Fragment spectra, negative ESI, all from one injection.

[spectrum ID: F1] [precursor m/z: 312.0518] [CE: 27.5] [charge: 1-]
76.019,2
100.947,1
119.050,1
183.017,1
194.061,15 (C13H8NO-)
195.069,3
196.077,23 (C13H10NO-)
200.072,2
208.040,2
209.049,4
210.056,11 (C13H8NO2-)
212.072,23 (C13H10NO2- loss of C3O4)
222.057,12 (C14H8NO2- loss of C2H2O4)
223.064,1
224.072,100 (C14H10NO2- loss of C2O4)
226.052,1
228.068,2
238.052,7
240.068,1
268.062,92 (C15H10NO4- loss of CO2)
283.246,1
312.052,20 (C16H10NO6- precursor)
Assignment: Likely formula C16H11NO6 ([M-H]-, ion C16H10NO6-). Estimated probability 0.99.

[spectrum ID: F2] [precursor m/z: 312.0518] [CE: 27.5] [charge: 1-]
88.064,1
89.040,1
145.025,1
181.053,2
182.062,1
194.062,15 (C13H8NO-)
195.069,1
196.077,23 (C13H10NO-)
200.072,1
208.041,2
209.048,5
210.057,10 (C13H8NO2-)
212.072,22 (C13H10NO2- loss of C3O4)
222.056,13 (C14H8NO2- loss of C2H2O4)
224.072,100 (C14H10NO2- loss of C2O4)
228.067,2
238.051,6 (C14H8NO3- loss of C2H2O3)
268.062,96 (C15H10NO4- loss of CO2)
312.052,19 (C16H10NO6- precursor)
Assignment: Likely formula C16H11NO6 ([M-H]-, ion C16H10NO6-). Estimated probability 0.99.

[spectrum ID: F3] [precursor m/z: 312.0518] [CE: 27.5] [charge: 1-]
76.019,1
181.053,2
194.062,11 (C13H8NO-)
196.077,20 (C13H10NO-)
200.072,2
208.040,2
209.048,5
210.057,9
212.072,24 (C13H10NO2- loss of C3O4)
222.057,9 (C14H8NO2- loss of C2H2O4)
224.072,95 (C14H10NO2- loss of C2O4)
228.068,1
238.052,5 (C14H8NO3- loss of C2H2O3)
268.062,100 (C15H10NO4- loss of CO2)
312.053,20 (C16H10NO6- precursor)
Assignment: Likely formula C16H11NO6 ([M-H]-, ion C16H10NO6-). Estimated probability 0.99.

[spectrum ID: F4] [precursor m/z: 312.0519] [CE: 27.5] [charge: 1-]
143.997,2
194.061,17 (C13H8NO-)
196.077,24 (C13H10NO-)
200.072,2
208.040,4
209.048,5
210.056,9 (C13H8NO2-)
212.072,24 (C13H10NO2- loss of C3O4)
214.051,2
222.056,12 (C14H8NO2- loss of C2H2O4)
224.072,100 (C14H10NO2- loss of C2O4)
238.052,8 (C14H8NO3- loss of C2H2O3)
268.062,98 (C15H10NO4- loss of CO2)
312.051,19 (C16H10NO6- precursor)
Assignment: Likely formula C16H11NO6 ([M-H]-, ion C16H10NO6-). Estimated probability 0.99.

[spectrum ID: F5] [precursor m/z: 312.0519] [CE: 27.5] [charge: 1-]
194.061,13 (C13H8NO-)
195.069,2
196.077,21 (C13H10NO-)
198.056,2
200.071,1
208.040,1
209.048,3
210.056,9 (C13H8NO2-)
212.072,19 (C13H10NO2- loss of C3O4)
222.056,10 (C14H8NO2- loss of C2H2O4)
224.072,100 (C14H10NO2- loss of C2O4)
225.746,1
228.067,2
238.051,6 (C14H8NO3- loss of C2H2O3)
268.062,88 (C15H10NO4- loss of CO2)
312.052,16 (C16H10NO6- precursor)
Assignment: Likely formula C16H11NO6 ([M-H]-, ion C16H10NO6-). Estimated probability 0.99.

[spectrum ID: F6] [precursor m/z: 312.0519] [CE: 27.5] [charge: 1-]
70.018,1
119.050,2
164.044,2
182.061,2
194.061,15 (C13H8NO-)
195.068,1
196.077,18 (C13H10NO-)
198.886,1
208.041,2
209.048,6
210.056,10 (C13H8NO2-)
212.072,27 (C13H10NO2- loss of C3O4)
222.056,10 (C14H8NO2- loss of C2H2O4)
224.072,100 (C14H10NO2- loss of C2O4)
226.051,1
228.070,1
238.051,8 (C14H8NO3- loss of C2H2O3)
268.062,88 (C15H10NO4- loss of CO2)
312.051,15 (C16H10NO6- precursor)
Assignment: Likely formula C16H11NO6 ([M-H]-, ion C16H10NO6-). Estimated probability 0.99.

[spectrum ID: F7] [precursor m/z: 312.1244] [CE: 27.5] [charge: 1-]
106.042,5
147.045,23 (C9H7O2-)
176.072,17 (C10H10NO2-)
179.035,4
191.095,40 (C11H13NO2-•)
197.062,3
206.119,14
211.061,3
211.077,7 (C14H11O2-)
225.056,26 (C14H9O3- loss of C4H9NO)
226.088,17 (C14H12NO2- loss of C4H6O2)
239.071,26 (C15H11O3- loss of C3H7NO)
240.080,2
253.074,3
254.082,4 (C15H12NO3- loss of C3H6O)
268.067,2
268.098,15 (C16H14NO3- loss of C2H4O)
282.077,40 (C16H12NO4- loss of C2H6)
296.093,6 (C17H14NO4- loss of CH4)
297.101,100 (C17H15NO4-•)
297.137,27
312.124,57 (C18H18NO4- precursor)
Assignment: Likely formula C18H19NO4 ([M-H]-, ion C18H18NO4-). Estimated probability 0.98.
Chance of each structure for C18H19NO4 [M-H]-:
- COc1cc2c(cc1O)CN1Cc3cc(O)c(OC)cc3C2C1 (6%)
- COc1cc2c(cc1O)C1CN(C2)Cc2cc(OC)c(O)cc21 (5%)
- COc1ccc2c(c1O)CN1Cc3c(ccc(OC)c3O)C2C1 (5%)
- COc1cc2c(cc1O)CN1Cc3c(ccc(OC)c3O)C2C1 (4%)
- other (80%)

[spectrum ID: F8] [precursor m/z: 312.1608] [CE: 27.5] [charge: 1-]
93.035,5 (C6H5O-)
145.029,2
147.045,22 (C9H7O2-)
191.096,1
238.063,2
239.071,91 (C15H11O3- loss of C4H11N)
253.088,7 (C16H13O3- loss of C3H9N)
282.114,1
297.137,36 (C18H19NO3-•)
312.161,100 (C19H22NO3- precursor)
Assignment: Likely formula C19H23NO3 ([M-H]-, ion C19H22NO3-). Estimated probability 0.99.

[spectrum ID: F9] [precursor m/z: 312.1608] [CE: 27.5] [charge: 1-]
77.049,1
93.034,4 (C6H5O-)
123.045,1
145.030,1
147.045,21 (C9H7O2-)
159.045,1
221.061,2
238.065,2
239.071,91 (C15H11O3- loss of C4H11N)
253.087,7 (C16H13O3- loss of C3H9N)
297.104,2
297.137,37 (C18H19NO3-•)
312.161,100 (C19H22NO3- precursor)
Assignment: Likely formula C19H23NO3 ([M-H]-, ion C19H22NO3-). Estimated probability 0.99.

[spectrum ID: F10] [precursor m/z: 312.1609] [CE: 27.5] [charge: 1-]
93.034,2 (C6H5O-)
106.042,6 (C7H6O-•)
146.037,2
147.045,44 (C9H7O2-)
161.024,2
176.072,30 (C10H10NO2-)
179.035,7
183.081,2
191.095,56 (C11H13NO2-•)
197.061,2 (C13H9O2-)
206.118,20 (C12H16NO2-)
211.077,17 (C14H11O2-)
225.056,45 (C14H9O3- loss of C5H13N)
226.087,3 (C14H12NO2- loss of C5H10O)
239.072,38 (C15H11O3- loss of C4H11N)
240.079,7 (C15H12O3-•)
268.098,3 (C16H14NO3- loss of C3H8)
269.142,3
282.077,3
297.101,12
297.137,41 (C18H19NO3-•)
312.160,100 (C19H22NO3- precursor)
Assignment: Likely formula C19H23NO3 ([M-H]-, ion C19H22NO3-). Estimated probability 0.91.
Chance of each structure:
- Oblongine, COc1ccc2c(c1O)C(Cc1ccc(O)cc1)[N+](C)(C)CC2 as [M-H]- (13%)
- Armepavine, COc1cc2c(cc1OC)C(Cc1ccc(O)cc1)N(C)CC2 as [M-H]- (5%)
- other (82%)

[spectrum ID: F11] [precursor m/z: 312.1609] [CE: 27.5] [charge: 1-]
53.930,2
59.014,2
71.921,2
106.043,5
147.045,37 (C9H7O2-)
176.072,28 (C10H10NO2-)
178.014,2
179.034,3
191.095,66 (C11H13NO2-•)
197.061,2
206.119,19 (C12H16NO2-)
211.076,12 (C14H11O2-)
225.056,43 (C14H9O3- loss of C5H13N)
228.082,2
239.071,49 (C15H11O3- loss of C4H11N)
267.882,2
268.134,3 (C17H18NO2- loss of C2H4O)
269.142,2
282.077,4
297.101,12
297.137,45 (C18H19NO3-•)
312.160,100 (C19H22NO3- precursor)
Assignment: Likely formula C19H23NO3 ([M-H]-, ion C19H22NO3-). Estimated probability 0.91.
Chance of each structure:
- Oblongine, COc1ccc2c(c1O)C(Cc1ccc(O)cc1)[N+](C)(C)CC2 as [M-H]- (13%)
- Armepavine, COc1cc2c(cc1OC)C(Cc1ccc(O)cc1)N(C)CC2 as [M-H]- (5%)
- other (82%)

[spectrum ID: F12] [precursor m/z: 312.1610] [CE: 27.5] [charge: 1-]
93.035,5 (C6H5O-)
145.029,1
147.045,23 (C9H7O2-)
176.073,1
221.061,3
224.072,3
238.063,1
239.071,100 (C15H11O3- loss of C4H11N)
253.087,9 (C16H13O3- loss of C3H9N)
254.094,2
268.061,3
297.137,41 (C18H19NO3-•)
312.161,97 (C19H22NO3- precursor)
Assignment: Likely formula C19H23NO3 ([M-H]-, ion C19H22NO3-). Estimated probability 0.99.

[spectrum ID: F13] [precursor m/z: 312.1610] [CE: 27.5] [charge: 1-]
93.035,5 (C6H5O-)
145.029,1
147.045,23 (C9H7O2-)
176.073,1
221.061,3
224.072,3
238.063,1
239.071,100 (C15H11O3- loss of C4H11N)
253.087,9 (C16H13O3- loss of C3H9N)
254.094,2
268.061,3
297.137,41 (C18H19NO3-•)
312.161,97 (C19H22NO3- precursor)
Assignment: Likely formula C19H23NO3 ([M-H]-, ion C19H22NO3-). Estimated probability 0.99.

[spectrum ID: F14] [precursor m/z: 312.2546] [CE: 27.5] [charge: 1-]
58.030,4 (C2H4NO-)
85.066,13 (C5H9O-)
99.082,19 (C6H11O-)
111.081,2 (C7H11O-)
116.072,4 (C5H10NO2-)
123.081,2 (C8H11O-)
153.129,16 (C10H17O-)
170.155,5 (C10H20NO-)
179.144,3 (C12H19O-)
180.140,5 (C11H18NO-)
181.123,5 (C11H17O2-)
193.160,9 (C13H21O-)
198.150,20 (C11H20NO2-)
208.171,4 (C13H22NO-)
212.166,11 (C12H22NO2-)
224.168,3
226.181,4 (C13H24NO2- loss of C5H10O)
230.983,3
276.233,5 (C18H30NO- loss of 2 H2O)
292.228,3
294.244,48 (C18H32NO2- loss of H2O)
312.255,100 (C18H34NO3- precursor)
Assignment: Likely formula C18H35NO3 ([M-H]-, ion C18H34NO3-). Likely class: Fatty Acyls. Estimated probability 0.99.
Chance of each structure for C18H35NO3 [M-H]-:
- 11-hydroxy-5-(methylaminomethyl)hexadec-9-enoic acid, CCCCCC(O)C=CCCCC(CCCC(=O)O)CNC (8%)
- CCCCC(O)CCC(=O)CCCCCCCCCC(N)=O (in silico) (5%)
- 11-nitrooctadec-11-en-5-ol, CCCCCCC=C(CCCCCC(O)CCCC)[N+](=O)[O-] (3%)
- other (84%)

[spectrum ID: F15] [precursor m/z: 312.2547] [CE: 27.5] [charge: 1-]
57.035,3 (C3H5O-)
58.030,10 (C2H4NO-)
71.050,8 (C4H7O-)
111.081,16 (C7H11O-)
127.113,9 (C8H15O-)
128.108,6 (C7H14NO-)
138.092,3 (C8H12NO-)
141.129,25 (C9H17O-)
148.052,2
152.108,2 (C9H14NO-)
155.144,2 (C10H19O-)
156.103,24 (C8H14NO2-)
165.129,7 (C11H17O-)
166.124,4 (C10H16NO-)
170.119,18 (C9H16NO2-)
181.159,2 (C12H21O-)
184.134,8 (C10H18NO2-)
276.206,3
276.235,7
294.214,2
294.244,43 (C18H32NO2- loss of H2O)
312.256,100 (C18H34NO3- precursor)
Assignment: The ion is C18H34NO3-. Likely class: Fatty Acyls. Estimated probability 0.99.

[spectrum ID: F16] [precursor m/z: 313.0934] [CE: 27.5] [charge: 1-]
59.014,10 (C2H3O2-)
71.014,26 (C3H3O2-)
72.993,6 (C2HO3-)
73.029,11 (C3H5O2-)
75.009,100 (C2H3O3-)
85.029,12 (C4H5O2-)
87.009,9 (C3H3O3-)
93.035,7 (C6H5O-)
99.009,5 (C4H3O3-)
101.024,16 (C4H5O3-)
106.043,9
107.050,58 (C7H7O-)
113.025,10 (C5H5O3-)
123.046,2
151.040,81 (C8H7O3-)
159.030,2
161.045,11 (C6H9O5-)
179.072,2
195.078,2
207.103,5 (C12H15O3-)
215.056,2
313.094,27 (C14H17O8- precursor)
Assignment: Likely formula C14H18O8 ([M-H]-, ion C14H17O8-). Likely class: Organooxygen compounds. Estimated probability 1.00.
Chance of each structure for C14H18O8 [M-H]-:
- O=C(O)Cc1ccc(OC2OC(CO)C(O)C(O)C2O)cc1 (40%)
- other (60%)

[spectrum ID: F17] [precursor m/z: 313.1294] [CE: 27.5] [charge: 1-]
72.993,6 (C2HO3-)
75.009,100 (C2H3O3-)
160.059,1
179.072,2
207.103,5 (C12H15O3-)
261.074,1
313.130,87 (C15H21O7- precursor)
Assignment: Likely formula C15H22O7 ([M-H]-, ion C15H21O7-). Estimated probability 0.74.

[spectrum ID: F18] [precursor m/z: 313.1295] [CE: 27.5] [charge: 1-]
72.993,8 (C2HO3-)
75.009,97 (C2H3O3-)
125.061,1
137.061,1
179.071,3
207.102,7 (C12H15O3-)
237.113,1
240.075,1
313.130,100 (C15H21O7- precursor)
Assignment: Likely formula C15H22O7 ([M-H]-, ion C15H21O7-). Estimated probability 0.74.

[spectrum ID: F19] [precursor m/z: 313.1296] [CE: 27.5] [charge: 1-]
72.993,9 (C2HO3-)
75.009,100 (C2H3O3-)
179.071,4 (C10H11O3-)
207.103,7 (C12H15O3-)
237.113,1
313.130,85 (C15H21O7- precursor)
Assignment: Likely formula C15H22O7 ([M-H]-, ion C15H21O7-). Estimated probability 0.74.

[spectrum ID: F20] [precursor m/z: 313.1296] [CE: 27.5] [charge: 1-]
72.993,8 (C2HO3-)
75.009,100 (C2H3O3-)
136.053,1
179.071,4 (C10H11O3-)
195.103,1
207.103,4 (C12H15O3-)
237.112,1
313.130,81 (C15H21O7- precursor)
Assignment: Likely formula C15H22O7 ([M-H]-, ion C15H21O7-). Estimated probability 0.74.

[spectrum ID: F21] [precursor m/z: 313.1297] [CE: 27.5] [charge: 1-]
72.993,8 (C2HO3-)
75.009,100 (C2H3O3-)
137.061,1
179.071,5 (C10H11O3-)
207.103,6 (C12H15O3-)
237.114,1
313.130,91 (C15H21O7- precursor)
Assignment: Likely formula C15H22O7 ([M-H]-, ion C15H21O7-). Estimated probability 0.74.

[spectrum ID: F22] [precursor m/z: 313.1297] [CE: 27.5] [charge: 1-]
59.014,1
72.993,6 (C2HO3-)
75.009,100 (C2H3O3-)
137.061,1
179.071,5 (C10H11O3-)
207.103,5 (C12H15O3-)
237.113,2
313.130,78 (C15H21O7- precursor)
Assignment: Likely formula C15H22O7 ([M-H]-, ion C15H21O7-). Estimated probability 0.74.

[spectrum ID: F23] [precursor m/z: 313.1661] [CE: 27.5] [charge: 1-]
55.019,5 (C3H3O-)
59.014,73 (C2H3O2-)
71.014,70 (C3H3O2-)
73.029,31 (C3H5O2-)
83.014,16 (C4H3O2-)
85.030,47 (C4H5O2-)
89.024,11 (C3H5O3-)
95.014,9 (C5H3O2-)
99.009,14 (C4H3O3-)
101.024,74 (C4H5O3-)
113.024,37 (C5H5O3-)
159.030,10 (C6H7O5-)
161.045,42 (C6H9O5-)
169.123,9 (C10H17O2-)
179.035,32
239.072,9
241.051,5
241.109,5 (C12H17O5- loss of C4H8O)
269.010,5
269.046,4
298.049,15
313.165,100 (C16H25O6- precursor)
Assignment: Likely formula C16H26O6 ([M-H]-, ion C16H25O6-). Estimated probability 0.96.

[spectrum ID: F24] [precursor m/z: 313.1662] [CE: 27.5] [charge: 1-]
59.014,4 (C2H3O2-)
91.040,1
159.118,1
177.128,20 (C12H17O-)
195.139,100 (C12H19O2-)
221.119,6 (C13H17O3- loss of C3H8O3)
239.129,14 (C13H19O4- loss of C3H6O2)
253.094,1
313.167,58 (C16H25O6- precursor)
Assignment: The ion is C16H25O6-. Estimated probability 1.00.

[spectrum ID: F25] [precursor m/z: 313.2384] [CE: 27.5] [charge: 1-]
64.958,1
75.009,100 (C2H3O3-)
79.957,1
91.022,3
96.877,1
119.011,1
151.040,2
255.233,43 (C16H31O2- loss of C2H2O2)
267.270,3
313.239,22 (C18H33O4- precursor)
Assignment: Likely formula C18H34O4 ([M-H]-, ion C18H33O4-). Estimated probability 0.91.
Chance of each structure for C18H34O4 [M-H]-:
- 2-hexadecanoyloxyacetic acid, CCCCCCCCCCCCCCCC(=O)OCC(=O)O (31%)
- other (69%)

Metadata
Organism listed for the study: Coptis chinensis
Mass spectrometer: Q Exactive
Dataset: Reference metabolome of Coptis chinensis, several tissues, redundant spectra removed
